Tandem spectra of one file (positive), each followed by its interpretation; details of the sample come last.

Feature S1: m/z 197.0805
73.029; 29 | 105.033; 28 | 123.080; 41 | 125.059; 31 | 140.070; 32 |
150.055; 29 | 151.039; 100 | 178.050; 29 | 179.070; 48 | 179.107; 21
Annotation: C10H13O4+; most likely C10H12O4 as [M+H]+. No structure assigned. Estimated probability 0.88. Retention 1.7 min.

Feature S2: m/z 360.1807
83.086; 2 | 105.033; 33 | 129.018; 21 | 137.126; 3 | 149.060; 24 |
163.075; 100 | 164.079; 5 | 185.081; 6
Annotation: C20H26NO5+; most likely C20H22O5 as [M+NH4]+. No structure assigned. Estimated probability 0.95. Retention 0.8 min.
Chance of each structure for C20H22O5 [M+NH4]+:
  Di(propylene glycol) dibenzoate, CC(COCC(C)OC(=O)c1ccccc1)OC(=O)c1ccccc1: 30%
  2-(2-benzoyloxypropoxy)propyl benzoate, CC(COC(=O)c1ccccc1)OCC(C)OC(=O)c1ccccc1: 14%
  3-(3-benzoyloxypropoxy)propyl benzoate, O=C(OCCCOCCCOC(=O)c1ccccc1)c1ccccc1: 8%
  2-(1-benzoyloxypropan-2-yloxy)propyl benzoate, CC(COC(=O)c1ccccc1)OC(C)COC(=O)c1ccccc1: 7%
  none of these: 41%

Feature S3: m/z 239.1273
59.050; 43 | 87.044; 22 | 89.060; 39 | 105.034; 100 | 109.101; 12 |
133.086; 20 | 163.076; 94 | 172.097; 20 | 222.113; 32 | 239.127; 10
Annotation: C13H19O4+; most likely C13H18O4 as [M+H]+. No structure assigned. Estimated probability 0.91. Retention 1.2 min.
Chance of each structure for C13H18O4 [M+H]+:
  2-[2-(2-methoxyethoxy)ethoxy]-1-phenylethanone, COCCOCCOCC(=O)c1ccccc1: 14%
  1-(2-hydroxypropoxy)propan-2-yl benzoate, CC(O)COCC(C)OC(=O)c1ccccc1: 9%
  none of these: 77%

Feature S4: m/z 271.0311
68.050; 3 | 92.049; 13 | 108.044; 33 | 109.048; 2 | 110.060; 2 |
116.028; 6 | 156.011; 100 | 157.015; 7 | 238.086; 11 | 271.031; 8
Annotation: [M+H]+ of sulfamethizole (C9H10N4O2S2); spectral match. Cc1nnc(NS(=O)(=O)c2ccc(N)cc2)s1. Retention 2.0 min.

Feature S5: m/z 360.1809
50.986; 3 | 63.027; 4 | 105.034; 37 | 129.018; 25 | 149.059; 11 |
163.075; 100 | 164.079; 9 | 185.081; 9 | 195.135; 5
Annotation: C20H26NO5+; most likely C20H22O5 as [M+NH4]+. No structure assigned. Estimated probability 0.95. Retention 0.1 min.
Chance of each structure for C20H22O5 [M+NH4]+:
  Di(propylene glycol) dibenzoate, CC(COCC(C)OC(=O)c1ccccc1)OC(=O)c1ccccc1: 30%
  2-(2-benzoyloxypropoxy)propyl benzoate, CC(COC(=O)c1ccccc1)OCC(C)OC(=O)c1ccccc1: 14%
  3-(3-benzoyloxypropoxy)propyl benzoate, O=C(OCCCOCCCOC(=O)c1ccccc1)c1ccccc1: 8%
  2-(1-benzoyloxypropan-2-yloxy)propyl benzoate, CC(COC(=O)c1ccccc1)OC(C)COC(=O)c1ccccc1: 7%
  none of these: 41%

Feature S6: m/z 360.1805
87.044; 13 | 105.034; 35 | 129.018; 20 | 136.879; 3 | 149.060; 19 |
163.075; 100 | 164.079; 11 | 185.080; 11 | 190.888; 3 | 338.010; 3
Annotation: C20H26NO5+; most likely C20H22O5 as [M+NH4]+. No structure assigned. Estimated probability 0.94. Retention 1.6 min.
Chance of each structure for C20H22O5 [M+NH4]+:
  Di(propylene glycol) dibenzoate, CC(COCC(C)OC(=O)c1ccccc1)OC(=O)c1ccccc1: 30%
  2-(2-benzoyloxypropoxy)propyl benzoate, CC(COC(=O)c1ccccc1)OCC(C)OC(=O)c1ccccc1: 14%
  3-(3-benzoyloxypropoxy)propyl benzoate, O=C(OCCCOCCCOC(=O)c1ccccc1)c1ccccc1: 8%
  2-(1-benzoyloxypropan-2-yloxy)propyl benzoate, CC(COC(=O)c1ccccc1)OC(C)COC(=O)c1ccccc1: 7%
  none of these: 41%

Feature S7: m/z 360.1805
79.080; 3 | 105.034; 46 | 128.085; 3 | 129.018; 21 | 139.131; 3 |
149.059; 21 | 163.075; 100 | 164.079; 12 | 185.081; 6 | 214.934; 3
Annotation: C20H26NO5+; most likely C20H22O5 as [M+NH4]+. No structure assigned. Estimated probability 0.95. Retention 2.1 min.
Chance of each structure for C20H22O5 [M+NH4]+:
  Di(propylene glycol) dibenzoate, CC(COCC(C)OC(=O)c1ccccc1)OC(=O)c1ccccc1: 30%
  2-(2-benzoyloxypropoxy)propyl benzoate, CC(COC(=O)c1ccccc1)OCC(C)OC(=O)c1ccccc1: 14%
  3-(3-benzoyloxypropoxy)propyl benzoate, O=C(OCCCOCCCOC(=O)c1ccccc1)c1ccccc1: 8%
  2-(1-benzoyloxypropan-2-yloxy)propyl benzoate, CC(COC(=O)c1ccccc1)OC(C)COC(=O)c1ccccc1: 7%
  none of these: 41%

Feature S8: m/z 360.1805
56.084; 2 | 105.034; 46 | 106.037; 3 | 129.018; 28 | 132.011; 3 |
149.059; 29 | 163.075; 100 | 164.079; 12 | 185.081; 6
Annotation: C20H26NO5+; most likely C20H22O5 as [M+NH4]+. No structure assigned. Estimated probability 0.95. Retention 1.1 min.
Chance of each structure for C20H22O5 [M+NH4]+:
  Di(propylene glycol) dibenzoate, CC(COCC(C)OC(=O)c1ccccc1)OC(=O)c1ccccc1: 30%
  2-(2-benzoyloxypropoxy)propyl benzoate, CC(COC(=O)c1ccccc1)OCC(C)OC(=O)c1ccccc1: 14%
  3-(3-benzoyloxypropoxy)propyl benzoate, O=C(OCCCOCCCOC(=O)c1ccccc1)c1ccccc1: 8%
  2-(1-benzoyloxypropan-2-yloxy)propyl benzoate, CC(COC(=O)c1ccccc1)OC(C)COC(=O)c1ccccc1: 7%
  none of these: 41%

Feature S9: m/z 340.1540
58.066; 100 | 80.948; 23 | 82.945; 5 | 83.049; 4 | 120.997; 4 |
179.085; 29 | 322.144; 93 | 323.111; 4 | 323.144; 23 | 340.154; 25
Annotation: Ion formula C20H22NO4+; adduct and structure open. Estimated probability 0.97. Retention 2.2 min.

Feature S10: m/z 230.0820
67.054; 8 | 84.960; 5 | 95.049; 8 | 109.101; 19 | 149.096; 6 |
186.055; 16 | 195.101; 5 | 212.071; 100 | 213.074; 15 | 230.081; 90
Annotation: C13H12NO3+; most likely C13H11NO3 as [M+H]+. No structure assigned. Estimated probability 0.92. Retention 1.3 min.

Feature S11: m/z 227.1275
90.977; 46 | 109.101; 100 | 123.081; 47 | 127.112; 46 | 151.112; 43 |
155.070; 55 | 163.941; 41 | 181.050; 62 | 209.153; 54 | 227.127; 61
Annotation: Ion formula C12H19O4+; adduct and structure open. Estimated probability 0.97. Retention 0.1 min.

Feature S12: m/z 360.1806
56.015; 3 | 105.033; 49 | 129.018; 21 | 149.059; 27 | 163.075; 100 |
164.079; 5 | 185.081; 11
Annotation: C20H26NO5+; most likely C20H22O5 as [M+NH4]+. No structure assigned. Estimated probability 0.95. Retention 1.4 min.
Chance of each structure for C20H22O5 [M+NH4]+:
  Di(propylene glycol) dibenzoate, CC(COCC(C)OC(=O)c1ccccc1)OC(=O)c1ccccc1: 30%
  2-(2-benzoyloxypropoxy)propyl benzoate, CC(COC(=O)c1ccccc1)OCC(C)OC(=O)c1ccccc1: 14%
  3-(3-benzoyloxypropoxy)propyl benzoate, O=C(OCCCOCCCOC(=O)c1ccccc1)c1ccccc1: 8%
  2-(1-benzoyloxypropan-2-yloxy)propyl benzoate, CC(COC(=O)c1ccccc1)OC(C)COC(=O)c1ccccc1: 7%
  none of these: 41%

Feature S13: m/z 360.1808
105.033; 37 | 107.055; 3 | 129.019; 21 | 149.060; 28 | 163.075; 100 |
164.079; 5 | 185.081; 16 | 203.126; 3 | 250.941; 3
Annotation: C20H26NO5+; most likely C20H22O5 as [M+NH4]+. No structure assigned. Estimated probability 0.95. Retention 0.9 min.
Chance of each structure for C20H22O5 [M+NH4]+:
  Di(propylene glycol) dibenzoate, CC(COCC(C)OC(=O)c1ccccc1)OC(=O)c1ccccc1: 30%
  2-(2-benzoyloxypropoxy)propyl benzoate, CC(COC(=O)c1ccccc1)OCC(C)OC(=O)c1ccccc1: 14%
  3-(3-benzoyloxypropoxy)propyl benzoate, O=C(OCCCOCCCOC(=O)c1ccccc1)c1ccccc1: 8%
  2-(1-benzoyloxypropan-2-yloxy)propyl benzoate, CC(COC(=O)c1ccccc1)OC(C)COC(=O)c1ccccc1: 7%
  none of these: 41%

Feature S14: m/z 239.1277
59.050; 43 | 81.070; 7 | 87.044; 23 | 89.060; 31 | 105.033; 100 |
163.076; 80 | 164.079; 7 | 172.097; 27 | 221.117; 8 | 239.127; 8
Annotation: C13H19O4+; most likely C13H18O4 as [M+H]+. No structure assigned. Estimated probability 0.93. Retention 0.3 min.
Chance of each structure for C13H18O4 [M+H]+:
  2-[2-(2-methoxyethoxy)ethoxy]-1-phenylethanone, COCCOCCOCC(=O)c1ccccc1: 14%
  1-(2-hydroxypropoxy)propan-2-yl benzoate, CC(O)COCC(C)OC(=O)c1ccccc1: 9%
  none of these: 77%

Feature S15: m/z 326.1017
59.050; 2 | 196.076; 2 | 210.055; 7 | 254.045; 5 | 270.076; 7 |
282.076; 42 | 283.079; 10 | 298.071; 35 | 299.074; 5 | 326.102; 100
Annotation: Ion formula C18H16NO5+; adduct and structure open. Estimated probability 0.95. Retention 1.9 min.

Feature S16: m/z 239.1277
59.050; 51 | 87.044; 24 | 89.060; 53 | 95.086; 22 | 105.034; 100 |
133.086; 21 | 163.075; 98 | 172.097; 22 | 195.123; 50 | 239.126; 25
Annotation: C13H19O4+; most likely C13H18O4 as [M+H]+. No structure assigned. Estimated probability 0.92. Retention 0.6 min.

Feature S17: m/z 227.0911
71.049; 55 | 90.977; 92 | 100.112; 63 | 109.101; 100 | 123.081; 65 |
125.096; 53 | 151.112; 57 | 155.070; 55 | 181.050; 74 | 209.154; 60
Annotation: C11H15O5+; most likely C11H14O5 as [M+H]+. No structure assigned. Estimated probability 0.98. Retention 0.5 min.
Chance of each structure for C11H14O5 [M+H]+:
  COc1cc(C(=O)CCO)cc(OC)c1O: 11%
  none of these: 89%

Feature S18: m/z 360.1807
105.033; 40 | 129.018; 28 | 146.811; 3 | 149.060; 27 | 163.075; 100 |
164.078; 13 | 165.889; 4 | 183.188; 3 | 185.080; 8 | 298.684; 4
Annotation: C20H26NO5+; most likely C20H22O5 as [M+NH4]+. No structure assigned. Likely class: Benzene and substituted derivatives. Estimated probability 0.95. Retention 0.4 min.
Chance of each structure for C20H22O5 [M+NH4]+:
  Di(propylene glycol) dibenzoate, CC(COCC(C)OC(=O)c1ccccc1)OC(=O)c1ccccc1: 30%
  2-(2-benzoyloxypropoxy)propyl benzoate, CC(COC(=O)c1ccccc1)OCC(C)OC(=O)c1ccccc1: 14%
  3-(3-benzoyloxypropoxy)propyl benzoate, O=C(OCCCOCCCOC(=O)c1ccccc1)c1ccccc1: 8%
  2-(1-benzoyloxypropan-2-yloxy)propyl benzoate, CC(COC(=O)c1ccccc1)OC(C)COC(=O)c1ccccc1: 7%
  none of these: 41%

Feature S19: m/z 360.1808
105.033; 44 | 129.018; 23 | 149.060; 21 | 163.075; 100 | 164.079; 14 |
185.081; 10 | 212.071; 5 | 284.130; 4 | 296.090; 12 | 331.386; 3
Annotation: C20H26NO5+; most likely C20H22O5 as [M+NH4]+. No structure assigned. Likely class: Benzene and substituted derivatives. Estimated probability 0.94. Retention 2.0 min.
Chance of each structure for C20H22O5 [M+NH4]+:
  Di(propylene glycol) dibenzoate, CC(COCC(C)OC(=O)c1ccccc1)OC(=O)c1ccccc1: 30%
  2-(2-benzoyloxypropoxy)propyl benzoate, CC(COC(=O)c1ccccc1)OCC(C)OC(=O)c1ccccc1: 14%
  3-(3-benzoyloxypropoxy)propyl benzoate, O=C(OCCCOCCCOC(=O)c1ccccc1)c1ccccc1: 8%
  2-(1-benzoyloxypropan-2-yloxy)propyl benzoate, CC(COC(=O)c1ccccc1)OC(C)COC(=O)c1ccccc1: 7%
  none of these: 41%

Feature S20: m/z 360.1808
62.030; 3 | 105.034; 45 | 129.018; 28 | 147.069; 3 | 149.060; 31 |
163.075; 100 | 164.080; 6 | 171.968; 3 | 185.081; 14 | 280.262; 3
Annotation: C20H26NO5+; most likely C20H22O5 as [M+NH4]+. No structure assigned. Likely class: Benzene and substituted derivatives. Estimated probability 0.95. Retention 0.6 min.
Chance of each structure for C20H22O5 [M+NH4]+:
  Di(propylene glycol) dibenzoate, CC(COCC(C)OC(=O)c1ccccc1)OC(=O)c1ccccc1: 30%
  2-(2-benzoyloxypropoxy)propyl benzoate, CC(COC(=O)c1ccccc1)OCC(C)OC(=O)c1ccccc1: 14%
  3-(3-benzoyloxypropoxy)propyl benzoate, O=C(OCCCOCCCOC(=O)c1ccccc1)c1ccccc1: 8%
  2-(1-benzoyloxypropan-2-yloxy)propyl benzoate, CC(COC(=O)c1ccccc1)OC(C)COC(=O)c1ccccc1: 7%
  none of these: 41%

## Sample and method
Species: Homo sapiens
MS platform: Q Exactive
Sample metadata: run type: standard; extract: ethanol-water (9:1); method: C18 reverse phase, positive ESI, Q Exactive
Repository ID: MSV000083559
